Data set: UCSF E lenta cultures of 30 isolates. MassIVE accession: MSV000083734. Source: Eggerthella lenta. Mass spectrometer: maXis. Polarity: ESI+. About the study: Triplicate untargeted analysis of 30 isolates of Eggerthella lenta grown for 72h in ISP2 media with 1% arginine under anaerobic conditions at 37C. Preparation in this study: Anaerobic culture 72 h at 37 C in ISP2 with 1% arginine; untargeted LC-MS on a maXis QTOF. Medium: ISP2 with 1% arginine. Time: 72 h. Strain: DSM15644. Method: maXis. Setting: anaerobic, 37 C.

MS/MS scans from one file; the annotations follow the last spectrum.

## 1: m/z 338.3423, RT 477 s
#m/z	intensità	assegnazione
81.071	7	C6H9+
83.086	17	C6H11+
95.086	10	C7H11+
97.064	13	C6H9O+
97.101	14	C7H13+
109.102	6	C8H13+
111.118	9
114.092	14	C6H12NO+
123.119	6
128.108	7	C7H14NO+
137.134	6
139.110	6
142.124	9
149.133	8	C11H17+
156.138	6	C9H18NO+
170.154	9	C10H20NO+
198.186	7	C12H24NO+
268.263	5	C17H34NO+
303.305	19	C22H39+
321.316	32	C22H41O+
322.319	10
338.344	100	C22H44NO+ (precursor)
## 2: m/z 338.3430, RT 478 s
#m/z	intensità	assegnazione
81.070	9	C6H9+
83.085	19	C6H11+
95.086	12	C7H11+
97.102	9	C7H13+
100.075	6	C5H10NO+
109.102	7	C8H13+
111.079	5
111.118	7	C8H15+
114.092	12	C6H12NO+
121.101	6	C9H13+
123.118	7	C9H15+
128.107	6	C7H14NO+
135.117	6	C10H15+
142.122	7
149.133	7	C11H17+
156.140	7
163.149	6	C12H19+
198.188	6
303.307	20	C22H39+
321.315	35	C22H41O+
322.322	6
338.344	100	C22H44NO+ (precursor)
## 3: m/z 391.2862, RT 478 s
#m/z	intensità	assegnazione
113.132	4	C8H17+
121.032	4
123.082	4
149.024	100	C8H5O3+
150.025	9
162.972	5
167.035	21	C8H7O4+
191.003	9
207.033	20
209.014	8
210.011	6
223.035	4
223.065	17
224.065	14
225.046	19
226.046	6
227.039	11
281.047	5
299.062	11
300.063	9
333.164	4
389.230	4
## 4: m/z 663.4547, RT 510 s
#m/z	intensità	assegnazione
123.044	7
123.082	8
147.118	11
181.086	7
215.024	7
251.047	10
267.126	7
283.265	8
327.078	43	C18H16O4P+
329.162	10
383.146	32
384.155	12
439.206	45	C26H32O4P+
440.206	23
495.267	48	C30H40O4P+
496.270	15
551.328	37	C34H48O4P+
552.335	20	C34H49O4P+•
607.393	100	C38H56O4P+
608.400	36	C38H57O4P+•
609.402	9
663.452	96	C42H64O4P+ (precursor)
## 5: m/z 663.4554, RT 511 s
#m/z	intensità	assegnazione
147.119	17
197.079	6
221.117	8
251.050	25
283.262	7
307.111	7
327.078	76	C18H16O4P+
328.085	15	C18H17O4P+•
383.142	52	C22H24O4P+
384.147	16
439.205	87	C26H32O4P+
440.204	18
495.267	91	C30H40O4P+
496.273	24
497.271	8
551.334	30
552.336	18	C34H49O4P+•
607.392	100	C38H56O4P+
608.393	60
609.394	8
610.409	6
663.453	95

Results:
1 (338.3423): Likely formula C22H43NO ([M+H]+, ion C22H44NO+). Class: Fatty Acyls. Confidence 0.96.
2 (338.3430): [M+H]+ of FA 22:1 amide, C22H43NO; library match, given at the level the spectrum supports. Double-bond position and branching are not determined. (fatty acid amide)
3 (391.2862): Composition C24H39O4+; not identified further. Class: Benzene and substituted derivatives.
4 (663.4547): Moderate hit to Tris(2,4-di-tert-butylphenyl)phosphate, CC(C)(C)c1ccc(OP(=O)(Oc2ccc(C(C)(C)C)cc2C(C)(C)C)Oc2ccc(C(C)(C)C)cc2C(C)(C)C)c(C(C)(C)C)c1; C42H63O4P as [M+H]+. The formula is firmer than the structure. Compound class: Organic phosphoric acids and derivatives.
5 (663.4554): Formula C42H63O4P, ion [M+H]+. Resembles Tris(2,4-di-tert-butylphenyl)phosphate (CC(C)(C)c1ccc(OP(=O)(Oc2ccc(C(C)(C)C)cc2C(C)(C)C)Oc2ccc(C(C)(C)C)cc2C(C)(C)C)c(C(C)(C)C)c1) but not peak for peak; possibly an isomer. Belongs to Organic phosphoric acids and derivatives.
